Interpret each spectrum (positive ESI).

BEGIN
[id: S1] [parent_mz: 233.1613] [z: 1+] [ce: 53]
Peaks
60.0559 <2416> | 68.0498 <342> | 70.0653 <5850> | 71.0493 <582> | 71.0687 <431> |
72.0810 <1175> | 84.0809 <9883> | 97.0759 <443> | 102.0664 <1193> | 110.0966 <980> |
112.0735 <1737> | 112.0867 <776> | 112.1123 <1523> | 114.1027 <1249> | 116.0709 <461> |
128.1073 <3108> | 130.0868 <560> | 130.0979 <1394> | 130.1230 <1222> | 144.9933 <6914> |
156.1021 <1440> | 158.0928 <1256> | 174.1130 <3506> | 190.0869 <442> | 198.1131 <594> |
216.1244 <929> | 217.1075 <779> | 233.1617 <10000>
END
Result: Likely formula C9H20N4O3 ([M+H]+, ion C9H21N4O3+). It comes off at 1164 s.
Assigned peaks: m/z 70.0653 C4H8N+ loss of C5H13N3O3 | m/z 71.0493 C4H7O+ loss of C5H14N4O2 | m/z 72.0810 C4H10N+ loss of C5H11N3O3 | m/z 84.0809 C5H10N+ loss of C4H11N3O3 | m/z 97.0759 C5H9N2+ loss of C4H12N2O3 | m/z 102.0664 C3H8N3O+ loss of C6H13NO2 | m/z 110.0966 C7H12N+ loss of C2H9N3O3 | m/z 112.0867 C5H10N3+ loss of C4H11NO3 | m/z 112.1123 C7H14N+ loss of C2H7N3O3 | m/z 114.1027 C5H12N3+ loss of C4H9NO3 | m/z 116.0709 C5H10NO2+ loss of C4H11N3O | m/z 128.1073 C7H14NO+ loss of C2H7N3O2 | m/z 130.0868 C6H12NO2+ loss of C3H9N3O | m/z 130.0979 C5H12N3O+ loss of C4H9NO2 | m/z 130.1230 C7H16NO+ loss of C2H5N3O2 | m/z 156.1021 C8H14NO2+ loss of CH7N3O | m/z 158.0928 C6H12N3O2+ loss of C3H9NO | m/z 174.1130 C8H16NO3+ loss of CH5N3 | m/z 233.1617 C9H21N4O3+ (precursor)

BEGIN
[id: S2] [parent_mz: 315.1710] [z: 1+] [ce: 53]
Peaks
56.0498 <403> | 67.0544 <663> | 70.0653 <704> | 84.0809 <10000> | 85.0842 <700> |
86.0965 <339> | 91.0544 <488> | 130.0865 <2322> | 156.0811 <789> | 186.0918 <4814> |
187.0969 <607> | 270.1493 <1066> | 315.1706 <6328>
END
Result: The ion is C18H23N2O3+. It comes off at 1161 s.
Assigned peaks: m/z 56.0498 C3H6N+ | m/z 67.0544 C5H7+ | m/z 70.0653 C4H8N+ | m/z 84.0809 C5H10N+ | m/z 91.0544 C7H7+ | m/z 130.0865 C6H12NO2+ loss of C12H11NO | m/z 156.0811 C11H10N+ loss of C7H13NO3 | m/z 186.0918 C12H12NO+ loss of C6H11NO2 | m/z 270.1493 C17H20NO2+ loss of CH3NO | m/z 315.1706 C18H23N2O3+ (precursor)

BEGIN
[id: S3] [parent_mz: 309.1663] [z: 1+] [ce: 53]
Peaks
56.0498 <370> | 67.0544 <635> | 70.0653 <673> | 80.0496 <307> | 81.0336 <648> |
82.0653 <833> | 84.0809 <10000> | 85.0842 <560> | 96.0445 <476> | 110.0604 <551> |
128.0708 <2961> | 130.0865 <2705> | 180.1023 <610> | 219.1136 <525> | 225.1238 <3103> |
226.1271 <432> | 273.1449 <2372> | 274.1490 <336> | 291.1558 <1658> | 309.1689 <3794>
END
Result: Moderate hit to fructosyl-lysine, NC(CCCCNCC(=O)C(O)C(O)C(O)CO)C(=O)O; C12H24N2O7 as [M+H]+. The formula is firmer than the structure. It comes off at 1164 s.
Assigned peaks: m/z 80.0496 C5H6N+ | m/z 81.0336 C5H5O+ | m/z 82.0653 C5H8N+ | m/z 84.0809 C5H10N+ | m/z 96.0445 C5H6NO+ | m/z 110.0604 C6H8NO+ loss of C6H17NO6 | m/z 128.0708 C6H10NO2+ loss of C6H15NO5 | m/z 130.0865 C6H12NO2+ loss of C6H13NO5 | m/z 180.1023 C10H14NO2+ loss of C2H11NO5 | m/z 225.1238 C11H17N2O3+ loss of CH8O4 | m/z 273.1449 C12H21N2O5+ loss of 2 H2O | m/z 291.1558 C12H23N2O6+ loss of H2O | m/z 309.1689 C12H25N2O7+ (precursor)

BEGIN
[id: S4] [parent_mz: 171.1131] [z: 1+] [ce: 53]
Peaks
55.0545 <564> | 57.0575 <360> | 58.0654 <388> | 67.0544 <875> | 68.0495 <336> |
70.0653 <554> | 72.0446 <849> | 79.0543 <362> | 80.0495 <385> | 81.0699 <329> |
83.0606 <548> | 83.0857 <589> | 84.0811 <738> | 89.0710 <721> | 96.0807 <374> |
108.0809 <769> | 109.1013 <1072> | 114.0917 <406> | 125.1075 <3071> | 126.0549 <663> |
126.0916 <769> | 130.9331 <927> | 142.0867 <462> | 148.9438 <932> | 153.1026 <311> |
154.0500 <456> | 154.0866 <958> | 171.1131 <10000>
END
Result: The ion is C8H15N2O2+. It comes off at 1167 s.
Assigned peaks: m/z 55.0545 C4H7+ loss of C4H8N2O2 | m/z 58.0654 C3H8N+ loss of C5H7NO2 | m/z 67.0544 C5H7+ loss of C3H8N2O2 | m/z 68.0495 C4H6N+ loss of C4H9NO2 | m/z 70.0653 C4H8N+ loss of C4H7NO2 | m/z 72.0446 C3H6NO+ loss of C5H9NO | m/z 79.0543 C6H7+ loss of C2H8N2O2 | m/z 80.0495 C5H6N+ loss of C3H9NO2 | m/z 81.0699 C6H9+ loss of C2H6N2O2 | m/z 83.0606 C4H7N2+ loss of C4H8O2 | m/z 83.0857 C6H11+ loss of C2H4N2O2 | m/z 84.0811 C5H10N+ loss of C3H5NO2 | m/z 89.0710 C3H9N2O+ loss of C5H6O | m/z 96.0807 C6H10N+ loss of C2H5NO2 | m/z 108.0809 C7H10N+ loss of CH5NO2 | m/z 114.0917 C6H12NO+ loss of C2H3NO | m/z 125.1075 C7H13N2+ loss of CH2O2 | m/z 126.0549 C6H8NO2+ loss of C2H7N | m/z 126.0916 C7H12NO+ loss of CH3NO | m/z 142.0867 C7H12NO2+ loss of CH3N | m/z 153.1026 C8H13N2O+ loss of H2O | m/z 154.0866 C8H12NO2+ loss of NH3 | m/z 171.1131 C8H15N2O2+ (precursor)

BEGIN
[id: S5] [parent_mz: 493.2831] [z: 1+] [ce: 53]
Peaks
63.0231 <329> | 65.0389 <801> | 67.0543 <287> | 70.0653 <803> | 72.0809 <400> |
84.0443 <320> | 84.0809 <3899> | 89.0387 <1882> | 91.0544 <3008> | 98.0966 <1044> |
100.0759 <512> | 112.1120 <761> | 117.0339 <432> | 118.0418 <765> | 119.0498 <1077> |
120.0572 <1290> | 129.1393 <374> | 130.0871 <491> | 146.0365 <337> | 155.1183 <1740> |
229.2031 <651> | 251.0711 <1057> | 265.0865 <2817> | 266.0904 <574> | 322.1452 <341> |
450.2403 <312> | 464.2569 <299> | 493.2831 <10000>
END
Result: Likely formula C28H36N4O4 ([M+H]+, ion C28H37N4O4+). It comes off at 1165 s.
Assigned peaks: m/z 63.0231 C5H3+ | m/z 65.0389 C5H5+ | m/z 67.0543 C5H7+ | m/z 70.0653 C4H8N+ | m/z 72.0809 C4H10N+ | m/z 84.0443 C4H6NO+ | m/z 84.0809 C5H10N+ | m/z 89.0387 C7H5+ | m/z 91.0544 C7H7+ | m/z 98.0966 C6H12N+ | m/z 100.0759 C5H10NO+ | m/z 112.1120 C7H14N+ | m/z 117.0339 C8H5O+ | m/z 118.0418 C8H6O+• | m/z 119.0498 C8H7O+ | m/z 120.0572 C8H8O+• | m/z 129.1393 C7H17N2+ | m/z 130.0871 C6H12NO2+ | m/z 155.1183 C8H15N2O+ | m/z 229.2031 C11H25N4O+ | m/z 251.0711 C16H11O3+ | m/z 265.0865 C17H13O3+ | m/z 322.1452 C20H20NO3+ loss of C8H17N3O | m/z 450.2403 C26H32N3O4+ loss of C2H5N | m/z 493.2831 C28H37N4O4+ (precursor)
Ranked candidates for C28H36N4O4 [M+H]+: 0.10 O=C1C2c3cc(ccc3OC2c2ccc(O)cc2)C2CC(O)=NCCCN1CCCCNCCCN2 | 0.04 O=C1CC2NCCCNCCCCN(CCCN1)C(=O)C=Cc1ccc(O)c(c1)Oc1ccc2cc1 | 0.86 none of these

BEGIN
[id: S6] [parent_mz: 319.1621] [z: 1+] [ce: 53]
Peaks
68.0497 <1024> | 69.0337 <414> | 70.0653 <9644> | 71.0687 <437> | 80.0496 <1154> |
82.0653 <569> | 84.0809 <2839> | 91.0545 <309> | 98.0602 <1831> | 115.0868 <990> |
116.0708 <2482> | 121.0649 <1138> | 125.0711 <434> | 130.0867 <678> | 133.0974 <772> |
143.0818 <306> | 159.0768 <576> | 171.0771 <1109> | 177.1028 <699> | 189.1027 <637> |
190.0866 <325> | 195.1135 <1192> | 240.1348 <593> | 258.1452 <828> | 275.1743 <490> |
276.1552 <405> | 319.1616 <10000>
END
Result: Ion C12H23N4O6+; neutral C12H22N4O6, RDBE 4; structure open. It comes off at 1168 s.
Assigned peaks: m/z 68.0497 C4H6N+ | m/z 69.0337 C4H5O+ | m/z 70.0653 C4H8N+ | m/z 80.0496 C5H6N+ | m/z 82.0653 C5H8N+ | m/z 84.0809 C5H10N+ | m/z 98.0602 C5H8NO+ | m/z 115.0868 C5H11N2O+ | m/z 116.0708 C5H10NO2+ | m/z 121.0649 C8H9O+ loss of C4H14N4O5 | m/z 125.0711 C6H9N2O+ loss of C6H14N2O5 | m/z 130.0867 C6H12NO2+ loss of C6H11N3O4 | m/z 133.0974 C5H13N2O2+ loss of C7H10N2O4 | m/z 159.0768 C6H11N2O3+ loss of C6H12N2O3 | m/z 171.0771 C7H11N2O3+ loss of C5H12N2O3 | m/z 177.1028 C10H13N2O+ loss of C2H10N2O5 | m/z 189.1027 C11H13N2O+ loss of CH10N2O5 | m/z 195.1135 C10H15N2O2+ loss of C2H8N2O4 | m/z 240.1348 C11H18N3O3+ loss of CH5NO3 | m/z 258.1452 C11H20N3O4+ loss of CH3NO2 | m/z 276.1552 C11H22N3O5+ loss of HNCO | m/z 319.1616 C12H23N4O6+ (precursor)

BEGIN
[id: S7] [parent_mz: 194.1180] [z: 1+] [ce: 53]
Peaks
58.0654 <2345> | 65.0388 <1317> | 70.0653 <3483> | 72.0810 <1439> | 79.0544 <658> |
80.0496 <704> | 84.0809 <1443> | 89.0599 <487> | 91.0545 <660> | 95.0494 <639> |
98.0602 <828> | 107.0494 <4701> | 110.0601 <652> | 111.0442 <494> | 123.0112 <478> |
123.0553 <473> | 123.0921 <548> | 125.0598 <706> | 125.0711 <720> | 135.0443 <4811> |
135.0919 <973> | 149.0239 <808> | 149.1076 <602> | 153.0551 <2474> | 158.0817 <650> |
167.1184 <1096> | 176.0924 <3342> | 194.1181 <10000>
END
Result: The ion is C11H16NO2+. It comes off at 1163 s.
Assigned peaks: m/z 58.0654 C3H8N+ loss of C8H8O2 | m/z 65.0388 C5H5+ loss of C6H11NO2 | m/z 70.0653 C4H8N+ loss of C7H8O2 | m/z 72.0810 C4H10N+ loss of C7H6O2 | m/z 79.0544 C6H7+ loss of C5H9NO2 | m/z 80.0496 C5H6N+ loss of C6H10O2 | m/z 84.0809 C5H10N+ loss of C6H6O2 | m/z 91.0545 C7H7+ loss of C4H9NO2 | m/z 95.0494 C6H7O+ loss of C5H9NO | m/z 98.0602 C5H8NO+ loss of C6H8O | m/z 107.0494 C7H7O+ loss of C4H9NO | m/z 110.0601 C6H8NO+ loss of C5H8O | m/z 111.0442 C6H7O2+ loss of C5H9N | m/z 125.0598 C7H9O2+ loss of C4H7N | m/z 135.0443 C8H7O2+ loss of C3H9N | m/z 194.1181 C11H16NO2+ (precursor)

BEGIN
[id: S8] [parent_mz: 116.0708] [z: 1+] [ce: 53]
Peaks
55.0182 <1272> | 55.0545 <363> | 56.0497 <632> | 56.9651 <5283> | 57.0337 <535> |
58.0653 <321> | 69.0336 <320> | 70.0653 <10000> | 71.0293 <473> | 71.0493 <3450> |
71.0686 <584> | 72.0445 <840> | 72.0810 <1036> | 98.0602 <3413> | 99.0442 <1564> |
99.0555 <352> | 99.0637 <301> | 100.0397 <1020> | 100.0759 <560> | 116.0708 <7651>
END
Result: The ion is C5H10NO2+. It comes off at 1159 s.
Assigned peaks: m/z 55.0182 C3H3O+ loss of C2H7NO | m/z 56.0497 C3H6N+ loss of C2H4O2 | m/z 57.0337 C3H5O+ loss of C2H5NO | m/z 70.0653 C4H8N+ loss of CH2O2 | m/z 71.0493 C4H7O+ loss of CH3NO | m/z 72.0445 C3H6NO+ loss of C2H4O | m/z 72.0810 C4H10N+ loss of CO2 | m/z 98.0602 C5H8NO+ loss of H2O | m/z 99.0442 C5H7O2+ loss of NH3 | m/z 100.0397 C4H6NO2+ loss of CH4 | m/z 116.0708 C5H10NO2+ (precursor)

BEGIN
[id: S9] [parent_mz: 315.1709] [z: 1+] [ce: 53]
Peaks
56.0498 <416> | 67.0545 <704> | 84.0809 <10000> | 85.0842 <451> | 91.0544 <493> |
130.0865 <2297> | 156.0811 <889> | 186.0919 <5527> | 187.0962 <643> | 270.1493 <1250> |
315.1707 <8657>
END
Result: The ion is C18H23N2O3+. It comes off at 1168 s.
Assigned peaks: m/z 56.0498 C3H6N+ | m/z 67.0545 C5H7+ | m/z 84.0809 C5H10N+ | m/z 91.0544 C7H7+ | m/z 130.0865 C6H12NO2+ loss of C12H11NO | m/z 156.0811 C11H10N+ loss of C7H13NO3 | m/z 186.0919 C12H12NO+ loss of C6H11NO2 | m/z 270.1493 C17H20NO2+ loss of CH3NO | m/z 315.1707 C18H23N2O3+ (precursor)

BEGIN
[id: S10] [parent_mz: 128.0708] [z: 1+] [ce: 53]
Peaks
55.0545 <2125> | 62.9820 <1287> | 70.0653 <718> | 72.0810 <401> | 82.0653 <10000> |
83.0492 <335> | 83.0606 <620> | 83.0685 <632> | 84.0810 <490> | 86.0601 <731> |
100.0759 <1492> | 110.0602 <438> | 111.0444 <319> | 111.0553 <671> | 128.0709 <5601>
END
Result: The ion is C6H10NO2+. It comes off at 1167 s.
Assigned peaks: m/z 55.0545 C4H7+ loss of C2H3NO2 | m/z 70.0653 C4H8N+ loss of C2H2O2 | m/z 72.0810 C4H10N+ loss of C2O2 | m/z 82.0653 C5H8N+ loss of CH2O2 | m/z 84.0810 C5H10N+ loss of CO2 | m/z 86.0601 C4H8NO+ loss of C2H2O | m/z 100.0759 C5H10NO+ loss of CO | m/z 110.0602 C6H8NO+ loss of H2O | m/z 128.0709 C6H10NO2+ (precursor)

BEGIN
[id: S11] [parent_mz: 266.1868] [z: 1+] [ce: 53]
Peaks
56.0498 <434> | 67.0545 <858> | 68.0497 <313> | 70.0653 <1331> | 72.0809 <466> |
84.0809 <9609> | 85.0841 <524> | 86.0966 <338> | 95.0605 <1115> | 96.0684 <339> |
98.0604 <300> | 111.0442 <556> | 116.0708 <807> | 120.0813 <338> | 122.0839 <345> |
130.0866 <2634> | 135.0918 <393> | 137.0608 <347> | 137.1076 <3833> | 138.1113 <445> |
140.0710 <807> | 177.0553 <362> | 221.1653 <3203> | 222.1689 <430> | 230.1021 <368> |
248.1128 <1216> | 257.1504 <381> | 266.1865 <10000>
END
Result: The ion is C14H24N3O2+. It comes off at 1160 s.
Assigned peaks: m/z 56.0498 C3H6N+ | m/z 67.0545 C5H7+ loss of C9H17N3O2 | m/z 70.0653 C4H8N+ loss of C10H16N2O2 | m/z 72.0809 C4H10N+ loss of C10H14N2O2 | m/z 84.0809 C5H10N+ loss of C9H14N2O2 | m/z 95.0605 C5H7N2+ loss of C9H17NO2 | m/z 111.0442 C6H7O2+ loss of C8H17N3 | m/z 116.0708 C5H10NO2+ loss of C9H14N2 | m/z 130.0866 C6H12NO2+ loss of C8H12N2 | m/z 135.0918 C8H11N2+ loss of C6H13NO2 | m/z 137.1076 C8H13N2+ loss of C6H11NO2 | m/z 140.0710 C7H10NO2+ loss of C7H14N2 | m/z 221.1653 C13H21N2O+ loss of CH3NO | m/z 266.1865 C14H24N3O2+ (precursor)

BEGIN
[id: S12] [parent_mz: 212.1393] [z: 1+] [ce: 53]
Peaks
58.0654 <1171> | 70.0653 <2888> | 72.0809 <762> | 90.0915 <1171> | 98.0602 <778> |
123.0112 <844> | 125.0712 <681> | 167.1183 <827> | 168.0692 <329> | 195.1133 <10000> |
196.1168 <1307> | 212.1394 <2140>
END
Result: The ion is C10H18N3O2+. It comes off at 1167 s.
Assigned peaks: m/z 58.0654 C3H8N+ loss of C7H10N2O2 | m/z 70.0653 C4H8N+ loss of C6H10N2O2 | m/z 72.0809 C4H10N+ loss of C6H8N2O2 | m/z 90.0915 C4H12NO+ loss of C6H6N2O | m/z 98.0602 C5H8NO+ loss of C5H10N2O | m/z 125.0712 C6H9N2O+ loss of C4H9NO | m/z 167.1183 C9H15N2O+ loss of CH3NO | m/z 195.1133 C10H15N2O2+ loss of NH3 | m/z 212.1394 C10H18N3O2+ (precursor)
Ranked candidates: 0.17 O=C1C2CCCN2C(=O)C2CCCN12 as [M+NH4]+ | 0.04 NCCCC1NC(=O)C2CCCN2C1=O as [M+H]+ | 0.79 none of these

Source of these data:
Study organism: Mus musculus
Mass spectrometer: Thermo Q Exactive Orbitrap
Preparation in this study: Stool homogenized in 50% acetonitrile, extracted with cold methanol containing labelled internal standards; 10 uL injected on HILIC (ZIC-pHILIC) LC-MS, Q Exactive Orbitrap, full scan with polarity switching, 85-1275 m/z; IDEOM processing.
Sample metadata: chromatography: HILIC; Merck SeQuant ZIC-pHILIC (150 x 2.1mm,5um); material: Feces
Data set: Human to mouse microbiota transfer model demonstrates disease-modifying effects of the short-chain fatty acid biotherapy modified microbiota
